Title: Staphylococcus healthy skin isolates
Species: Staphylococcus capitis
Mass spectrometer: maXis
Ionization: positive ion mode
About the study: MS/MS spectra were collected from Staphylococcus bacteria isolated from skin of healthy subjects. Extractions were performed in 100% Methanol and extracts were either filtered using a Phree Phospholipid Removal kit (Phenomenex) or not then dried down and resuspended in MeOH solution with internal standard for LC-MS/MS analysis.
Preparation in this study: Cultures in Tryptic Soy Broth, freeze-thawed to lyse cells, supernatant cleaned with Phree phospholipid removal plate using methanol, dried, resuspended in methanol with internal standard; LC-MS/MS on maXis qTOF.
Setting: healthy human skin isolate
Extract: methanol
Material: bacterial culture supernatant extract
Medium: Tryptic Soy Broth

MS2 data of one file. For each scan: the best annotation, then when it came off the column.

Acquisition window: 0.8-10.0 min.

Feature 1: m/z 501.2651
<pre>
(157.1339 184) [C8H17N2O+]
(185.1291 230) [C9H17N2O2+]
(187.1091 80) [C8H15N2O3+]
(201.1228 97) [C9H17N2O3+]
(203.1008 826)
(204.1014 88)
(212.1019 73) [C9H14N3O3+]
(241.0825 155)
(244.1289 162) [C10H18N3O4+]
(256.1288 44) [C11H18N3O4+]
(282.1119 48)
(283.0912 179)
(299.0967 155)
(299.1708 410)
(300.1155 123)
(300.1719 95)
(317.1441 464)
(318.1485 58)
(441.1982 82) [C19H29N4O8+ (C2H8N2 lost)]
(483.2551 104) [C21H35N6O7+ (H2O lost)]
(484.2340 44) [C21H34N5O8+ (NH3 lost)]
(501.2633 1000) [C21H37N6O8+ (precursor)]
</pre>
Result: C21H37N6O8+; most likely C21H36N6O8 as [M+H]+. No structure assigned. Estimated probability 0.96. Retention time: 0.9 min.

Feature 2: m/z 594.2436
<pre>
(138.0569 166)
(202.0542 165)
(219.0789 246)
(223.1573 76)
(244.1275 50)
(245.0753 49)
(249.0878 50)
(251.1487 45)
(256.1275 50)
(277.0832 92)
(284.1247 67)
(332.1487 50)
(348.1226 103)
(376.1727 127)
(392.1114 69)
(463.1513 181)
(530.2474 46)
(576.2314 51) [C23H38N5O10S+ (H2O lost)]
(591.2843 77)
(591.7894 48)
(592.2917 76)
(594.2416 1000) [C23H40N5O11S+ (precursor)]
</pre>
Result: C23H40N5O11S+; most likely C23H39N5O11S as [M+H]+. No structure assigned. Estimated probability 0.94. Retention time: 1.9 min.

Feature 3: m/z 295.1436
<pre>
(86.0986 25)
(93.0698 20) [C7H9+]
(119.0750 21)
(120.0809 267) [C8H10N+]
(121.0168 15)
(121.0868 18)
(130.0263 21)
(130.0718 23)
(135.0616 19)
(135.0942 25)
(164.0949 18)
(180.0820 18) [C13H10N+]
(205.1001 32) [C16H13+ (C2H6N2O2 lost)]
(222.1284 67) [C16H16N+ (C2H3NO2 lost)]
(245.1216 15)
(250.0887 27) [C16H12NO2+ (C2H7N lost)]
(250.1195 45) [C17H16NO+ (CH3NO lost)]
(251.1656 19)
(267.1458 111) [C17H19N2O+ (CO lost)]
(293.0797 23)
(293.1952 21)
(295.1453 1000) [C18H19N2O2+ (precursor)]
</pre>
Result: Ion formula probably C18H19N2O2+. Estimated probability 0.89. Retention time: 3.6 min.

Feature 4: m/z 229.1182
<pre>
(84.0420 44)
(86.0972 47) [C5H12N+]
(116.0721 367) [C5H10NO2+]
(118.0867 195) [C5H12NO2+]
(119.0921 55)
(138.0898 44) [C8H12NO+ (C2H5NO3 lost)]
(157.0940 34)
(169.0987 43) [C8H13N2O2+ (C2H4O2 lost)]
(183.1125 751) [C9H15N2O2+ (CH2O2 lost)]
(184.1164 108)
(211.1097 179) [C10H15N2O3+ (H2O lost)]
(212.1131 58)
(229.1209 1000)
</pre>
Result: The ion is C10H17N2O4+. Class: Carboxylic acids and derivatives. Possibly formed in the source. Estimated probability 1.00. Retention time: 1.5 min.

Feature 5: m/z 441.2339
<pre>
(116.0701 57) [C5H10NO2+]
(169.1348 461) [C9H17N2O+]
(170.1319 41)
(173.1240 34)
(197.1288 337) [C10H17N2O2+]
(198.1291 55) [C14H16N+]
(201.1220 27) [C9H17N2O3+]
(211.1424 28) [C11H19N2O2+]
(213.0921 26) [C14H13O2+]
(213.1217 48) [C10H17N2O3+]
(227.1024 438) [C10H15N2O4+]
(228.1079 33)
(229.1153 51)
(230.1140 218) [C9H16N3O4+]
(231.1064 55) [C8H15N4O4+]
(244.0908 24) [C9H14N3O5+]
(244.1292 364) [C10H18N3O4+]
(245.1127 93) [C10H17N2O5+]
(326.1705 270) [C15H24N3O5+]
(327.1753 67)
(329.1801 48) [C14H25N4O5+]
(441.2338 1000) [C20H33N4O7+ (precursor)]
</pre>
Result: C20H33N4O7+; most likely C20H32N4O7 as [M+H]+. No structure assigned. Estimated probability 0.97. Retention time: 1.7 min.
Possible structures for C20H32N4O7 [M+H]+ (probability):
  CC(C)C(NC(=O)C1CCCN1)C(=O)NC(CCC(=O)O)C(=O)N1CCCC1C(=O)O (in silico): 0.14
  not listed: 0.86

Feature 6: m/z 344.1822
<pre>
(86.0968 30) [C5H12N+]
(102.0570 33)
(116.0709 65) [C5H10NO2+]
(129.1013 35) [C6H13N2O+]
(183.1143 112) [C9H15N2O2+]
(185.1633 33) [C10H21N2O+]
(187.1075 115) [C8H15N2O3+]
(199.1063 223) [C9H15N2O3+]
(201.1245 85) [C9H17N2O3+]
(213.1571 49) [C11H21N2O2+]
(215.1408 41)
(226.1105 28)
(227.1057 306)
(228.1042 48) [C14H14NO2+]
(228.1317 29) [C10H18N3O3+]
(229.1191 236) [C10H17N2O4+]
(230.1185 102) [C14H16NO2+]
(231.1124 26) [C13H15N2O2+]
(247.1278 87) [C10H19N2O5+ (C5H7NO lost)]
(262.1382 27) [C10H20N3O5+ (C5H6O lost)]
(326.1697 40) [C15H24N3O5+ (H2O lost)]
(344.1822 1000) [C15H26N3O6+ (precursor)]
</pre>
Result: C15H26N3O6+; most likely C15H25N3O6 as [M+H]+. No structure assigned. Estimated probability 0.97. Retention time: 0.8 min.

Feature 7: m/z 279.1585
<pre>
(149.0230 1000) [C8H5O3+]
(150.0257 376)
(205.0595 84)
(205.0851 411) [C12H13O3+ (C4H10O lost)]
(206.0954 123)
(219.1048 107)
(223.0755 103)
(234.0356 74)
(254.0278 88)
(279.1559 51) [C16H23O4+ (precursor)]
</pre>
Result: C16H23O4+; most likely C16H22O4 as [M+H]+. No structure assigned. Estimated probability 0.96. Retention time: 6.3 min.

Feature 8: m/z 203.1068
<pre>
(145.0781 63)
(156.1218 47)
(161.0963 1000) [C11H13O+ (C2H2O lost)]
(162.0979 133)
(203.1073 102) [C13H15O2+ (precursor)]
</pre>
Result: The ion is C13H15O2+. Estimated probability 0.98. Retention time: 6.1 min.

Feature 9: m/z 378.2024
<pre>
(86.0971 44) [C5H12N+]
(116.0707 1000) [C5H10NO2+]
(117.0752 82)
(136.0766 307) [C8H10NO+]
(137.0792 67)
(173.0958 48) [C12H13O+]
(190.1233 51) [C12H16NO+]
(215.1462 50)
(221.1006 59)
(233.1221 41)
(235.1446 572) [C13H19N2O2+]
(236.1404 61)
(261.1230 124) [C14H17N2O3+]
(263.1399 854) [C14H19N2O3+]
(264.1440 144)
(376.1883 64)
(378.2023 175) [C19H28N3O5+ (precursor)]
</pre>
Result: C19H28N3O5+; most likely C19H27N3O5 as [M+H]+. No structure assigned. Estimated probability 0.94. Retention time: 1.9 min.
Possible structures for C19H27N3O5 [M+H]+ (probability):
  Val-Tyr-Pro, CC(C)C(N)C(=O)NC(Cc1ccc(O)cc1)C(=O)N1CCCC1C(=O)O: 0.13
  Tyr-Val-Pro, CC(C)C(NC(=O)C(N)Cc1ccc(O)cc1)C(=O)N1CCCC1C(=O)O: 0.04
  not listed: 0.83
